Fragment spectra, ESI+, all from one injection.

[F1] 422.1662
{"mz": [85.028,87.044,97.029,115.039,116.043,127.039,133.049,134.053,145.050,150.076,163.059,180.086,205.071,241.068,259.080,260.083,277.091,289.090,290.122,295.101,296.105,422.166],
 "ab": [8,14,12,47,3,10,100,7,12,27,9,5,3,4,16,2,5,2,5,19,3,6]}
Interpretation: Composition C17H28NO11+; not identified further. Eluted at 0.4 min.
Fragment ions: 422.166 C17H28NO11+ (precursor) | 295.101 C11H19O9+ (C6H9NO2 lost) | 290.122 C12H20NO7+ (C5H8O4 lost) | 277.091 C11H17O8+ (C6H11NO3 lost) | 259.080 C11H15O7+ (C6H13NO4 lost) | 180.086 C6H14NO5+ | 163.059 C6H11O5+ | 150.076 C5H12NO4+ | 145.050 C6H9O4+ | 133.049 C5H9O4+ | 127.039 C6H7O3+ | 115.039 C5H7O3+ | 97.029 C5H5O2+ | 87.044 C4H7O2+ | 85.028 C4H5O2+

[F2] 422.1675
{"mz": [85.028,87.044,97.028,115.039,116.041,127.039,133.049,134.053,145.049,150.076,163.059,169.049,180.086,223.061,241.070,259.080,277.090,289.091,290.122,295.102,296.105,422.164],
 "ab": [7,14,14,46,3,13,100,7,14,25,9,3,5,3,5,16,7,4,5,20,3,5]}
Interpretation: Composition C17H28NO11+; not identified further. Eluted at 0.4 min.
Fragment ions: 422.164 C17H28NO11+ (precursor) | 295.102 C11H19O9+ (C6H9NO2 lost) | 290.122 C12H20NO7+ (C5H8O4 lost) | 277.090 C11H17O8+ (C6H11NO3 lost) | 259.080 C11H15O7+ (C6H13NO4 lost) | 241.070 C11H13O6+ (C6H15NO5 lost) | 180.086 C6H14NO5+ | 163.059 C6H11O5+ | 150.076 C5H12NO4+ | 145.049 C6H9O4+ | 133.049 C5H9O4+ | 127.039 C6H7O3+ | 115.039 C5H7O3+ | 97.028 C5H5O2+ | 87.044 C4H7O2+ | 85.028 C4H5O2+

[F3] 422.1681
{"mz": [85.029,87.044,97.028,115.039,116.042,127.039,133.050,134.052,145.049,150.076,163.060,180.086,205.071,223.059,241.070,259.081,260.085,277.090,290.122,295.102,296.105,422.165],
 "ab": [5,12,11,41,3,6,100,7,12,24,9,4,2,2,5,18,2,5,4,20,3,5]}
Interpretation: Composition C17H28NO11+; not identified further. Likely class: Organooxygen compounds. Eluted at 0.4 min.
Fragment ions: 422.165 C17H28NO11+ (precursor) | 295.102 C11H19O9+ (C6H9NO2 lost) | 290.122 C12H20NO7+ (C5H8O4 lost) | 277.090 C11H17O8+ (C6H11NO3 lost) | 259.081 C11H15O7+ (C6H13NO4 lost) | 241.070 C11H13O6+ (C6H15NO5 lost) | 180.086 C6H14NO5+ | 163.060 C6H11O5+ | 150.076 C5H12NO4+ | 145.049 C6H9O4+ | 133.050 C5H9O4+ | 127.039 C6H7O3+ | 115.039 C5H7O3+ | 97.028 C5H5O2+ | 87.044 C4H7O2+ | 85.029 C4H5O2+

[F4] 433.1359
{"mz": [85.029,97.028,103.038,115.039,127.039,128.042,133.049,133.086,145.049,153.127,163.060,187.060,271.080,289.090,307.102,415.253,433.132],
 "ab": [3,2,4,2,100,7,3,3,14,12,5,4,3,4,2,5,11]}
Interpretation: C18H25O12+; most likely C18H24O12 as [M+H]+. No structure assigned. Likely class: Saccharolipids. Eluted at 0.4 min.
Fragment ions: 433.132 C18H25O12+ (precursor) | 163.060 C6H11O5+ | 153.127 C10H17O+ | 145.049 C6H9O4+ | 127.039 C6H7O3+
Chance of each structure for C18H24O12 [M+H]+: 30% Licoagroside B, Cc1occc(=O)c1OC1OC(COC(=O)CC(C)(O)CC(=O)O)C(O)C(O)C1O | 70% not listed

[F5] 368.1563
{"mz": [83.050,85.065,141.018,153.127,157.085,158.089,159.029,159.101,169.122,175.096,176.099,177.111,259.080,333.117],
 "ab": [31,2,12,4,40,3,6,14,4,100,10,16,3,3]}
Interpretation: C14H26NO10+; most likely C14H22O10 as [M+NH4]+. No structure assigned. Eluted at 0.4 min.
Fragment ions: 175.096 C8H15O4+ (C6H11NO6 lost) | 159.101 C8H15O3+ | 159.029 C6H7O5+ | 157.085 C8H13O3+ | 153.127 C10H17O+ | 141.018 C6H5O4+ | 83.050 C5H7O+

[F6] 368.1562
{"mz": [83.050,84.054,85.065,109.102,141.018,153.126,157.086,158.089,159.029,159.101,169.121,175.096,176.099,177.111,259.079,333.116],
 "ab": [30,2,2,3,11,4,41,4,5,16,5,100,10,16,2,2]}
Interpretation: C14H26NO10+; most likely C14H22O10 as [M+NH4]+. No structure assigned. Eluted at 0.4 min.
Fragment ions: 177.111 C8H17O4+ (C6H9NO6 lost) | 175.096 C8H15O4+ (C6H11NO6 lost) | 169.121 C10H17O2+ (C4H9NO8 lost) | 159.101 C8H15O3+ | 159.029 C6H7O5+ | 157.086 C8H13O3+ | 141.018 C6H5O4+ | 83.050 C5H7O+

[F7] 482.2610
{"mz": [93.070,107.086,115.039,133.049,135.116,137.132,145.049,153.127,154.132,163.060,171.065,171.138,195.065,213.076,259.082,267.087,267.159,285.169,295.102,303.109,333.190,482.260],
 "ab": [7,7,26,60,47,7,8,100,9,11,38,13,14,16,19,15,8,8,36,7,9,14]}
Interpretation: C21H40NO11+; most likely C21H36O11 as [M+NH4]+. No structure assigned. Eluted at 0.4 min.
Fragment ions: 482.260 C21H40NO11+ (precursor) | 333.190 C16H29O7+ (C5H11NO4 lost) | 295.102 C11H19O9+ (C10H21NO2 lost) | 285.169 C15H25O5+ (C6H15NO6 lost) | 259.082 C11H15O7+ | 213.076 C10H13O5+ | 195.065 C10H11O4+ | 171.138 C10H19O2+ | 171.065 C8H11O4+ | 163.060 C6H11O5+ | 153.127 C10H17O+ | 145.049 C6H9O4+ | 133.049 C5H9O4+ | 115.039 C5H7O3+ | 107.086 C8H11+ | 93.070 C7H9+

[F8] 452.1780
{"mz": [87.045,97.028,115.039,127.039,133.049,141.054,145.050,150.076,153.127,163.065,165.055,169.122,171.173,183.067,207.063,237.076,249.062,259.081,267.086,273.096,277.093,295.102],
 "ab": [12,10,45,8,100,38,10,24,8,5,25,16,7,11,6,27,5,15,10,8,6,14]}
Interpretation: Composition C18H30NO12+; not identified further. Eluted at 0.5 min.
Fragment ions: 295.102 C11H19O9+ (C7H11NO3 lost) | 273.096 C12H17O7+ (C6H13NO5 lost) | 259.081 C11H15O7+ (C7H15NO5 lost) | 237.076 C12H13O5+ | 183.067 C12H9NO+• | 169.122 C10H17O2+ | 165.055 C9H9O3+ | 153.127 C10H17O+ | 150.076 C5H12NO4+ | 145.050 C6H9O4+ | 141.054 C7H9O3+ | 133.049 C5H9O4+ | 127.039 C6H7O3+ | 115.039 C5H7O3+ | 97.028 C5H5O2+ | 87.045 C4H7O2+

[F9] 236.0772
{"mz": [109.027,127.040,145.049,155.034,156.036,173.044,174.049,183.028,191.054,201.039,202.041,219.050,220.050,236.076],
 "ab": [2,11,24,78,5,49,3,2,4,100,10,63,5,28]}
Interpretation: C8H14NO7+; most likely C8H10O7 as [M+NH4]+. No structure assigned. Likely class: Carboxylic acids and derivatives. Eluted at 0.5 min.
Fragment ions: 236.076 C8H14NO7+ (precursor) | 219.050 C8H11O7+ (NH3 lost) | 201.039 C8H9O6+ (H2O + NH3 lost) | 191.054 C7H11O6+ (CH3NO lost) | 173.044 C7H9O5+ (CH5NO2 lost) | 155.034 C7H7O4+ (CH7NO3 lost) | 145.049 C6H9O4+ (C2H5NO3 lost)

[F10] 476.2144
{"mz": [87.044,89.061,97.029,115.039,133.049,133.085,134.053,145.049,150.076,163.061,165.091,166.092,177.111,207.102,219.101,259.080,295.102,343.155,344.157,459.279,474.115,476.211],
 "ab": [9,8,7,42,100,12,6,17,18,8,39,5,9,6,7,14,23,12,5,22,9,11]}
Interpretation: C21H34NO11+; most likely C21H30O11 as [M+NH4]+. No structure assigned. Likely class: Organooxygen compounds. Eluted at 0.5 min.
Fragment ions: 476.211 C21H34NO11+ (precursor) | 343.155 C20H23O5+ (CH11NO6 lost) | 295.102 C11H19O9+ (C10H15NO2 lost) | 259.080 C11H15O7+ | 219.101 C13H15O3+ | 207.102 C12H15O3+ | 177.111 C8H17O4+ | 165.091 C10H13O2+ | 150.076 C5H12NO4+ | 145.049 C6H9O4+ | 133.085 C6H13O3+ | 133.049 C5H9O4+ | 115.039 C5H7O3+ | 97.029 C5H5O2+ | 87.044 C4H7O2+
Chance of each structure for C21H30O11 [M+NH4]+: 50% 2-Methoxy-4-allylphenyl 6-O-apio-furanosyl-glucopyranoside, C=CCc1ccc(OC2OC(COC3OCC(O)(CO)C3O)C(O)C(O)C2O)c(OC)c1 | 4% Gein, C=CCc1ccc(OC2OC(COC3OCC(O)C(O)C3O)C(O)C(O)C2O)c(OC)c1 | 46% not listed

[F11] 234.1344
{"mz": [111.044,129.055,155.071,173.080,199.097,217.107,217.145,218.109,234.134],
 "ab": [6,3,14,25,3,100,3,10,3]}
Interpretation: Composition C10H20NO5+; not identified further. Eluted at 0.5 min.
Fragment ions: 234.134 C10H20NO5+ (precursor) | 217.107 C10H17O5+ (NH3 lost) | 173.080 C8H13O4+ (C2H7NO lost) | 155.071 C8H11O3+ (C2H9NO2 lost) | 111.044 C6H7O2+ (C4H13NO3 lost)

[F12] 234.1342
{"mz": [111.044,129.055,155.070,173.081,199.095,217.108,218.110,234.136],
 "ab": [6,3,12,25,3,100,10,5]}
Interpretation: Composition C10H20NO5+; not identified further. Eluted at 0.6 min.
Fragment ions: 234.136 C10H20NO5+ (precursor) | 217.108 C10H17O5+ (NH3 lost) | 173.081 C8H13O4+ (C2H7NO lost) | 155.070 C8H11O3+ (C2H9NO2 lost) | 111.044 C6H7O2+ (C4H13NO3 lost)

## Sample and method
Source given for the study: eudicotyledons
Acquired on: Maxis II q-TOF
Preparation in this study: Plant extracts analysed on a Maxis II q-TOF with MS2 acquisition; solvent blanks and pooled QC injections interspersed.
Project: Various plant parts
Keywords: Euphorbia, LC-MS
